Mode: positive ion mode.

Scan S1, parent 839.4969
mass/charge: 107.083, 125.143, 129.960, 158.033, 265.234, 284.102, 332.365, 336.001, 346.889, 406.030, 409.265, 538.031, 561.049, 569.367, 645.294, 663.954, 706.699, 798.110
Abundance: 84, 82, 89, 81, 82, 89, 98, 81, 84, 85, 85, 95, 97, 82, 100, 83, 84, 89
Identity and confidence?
No annotation. RT 12.4 min. Collision energy 50.

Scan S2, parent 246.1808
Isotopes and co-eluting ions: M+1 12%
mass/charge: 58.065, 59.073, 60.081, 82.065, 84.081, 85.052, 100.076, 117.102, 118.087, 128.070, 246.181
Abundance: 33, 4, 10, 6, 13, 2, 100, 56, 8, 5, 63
label: C3H8N+, -, C3H10N+, C5H8N+, C5H10N+, -, C5H10NO+, C5H13N2O+, C5H12NO2+, C6H10NO2+, C11H24N3O3+ (precursor)
Best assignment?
Ion formula C11H24N3O3+; adduct and structure open. RT 12.4 min. Collision energy 50.
Possible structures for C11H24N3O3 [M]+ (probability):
C[N+](C)(C)CC(=O)NCCCCC(N)C(=O)O (0.22)
C[N+](C)(C)CC(=O)NC(CCCCN)C(=O)O (in silico) (0.12)
none of these (0.66)

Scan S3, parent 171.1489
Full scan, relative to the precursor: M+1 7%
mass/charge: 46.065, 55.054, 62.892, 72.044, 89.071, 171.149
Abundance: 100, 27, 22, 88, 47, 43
label: C2H8N+, C4H7+, -, C3H6NO+, C3H9N2O+, C9H19N2O+ (precursor)
Best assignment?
Likely formula C9H18N2O ([M+H]+, ion C9H19N2O+). RT 12.4 min. Collision energy 50.
Possible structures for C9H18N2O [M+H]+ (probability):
3-Cyclohexyl-1,1-dimethylurea, CN(C)C(=O)NC1CCCCC1 (0.31)
none of these (0.69)

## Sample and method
Source: Homo sapiens (uninfected)
Instrument: Thermo Orbitrap Exploris 240
This injection: health: uninfected; material: red blood cells; time: 12 h; treatment: vehicle (DMSO); chromatography: HILIC; Atlantis Premier BEH Z-HILIC (100 x 2.1mm, 1.7um)
Dataset: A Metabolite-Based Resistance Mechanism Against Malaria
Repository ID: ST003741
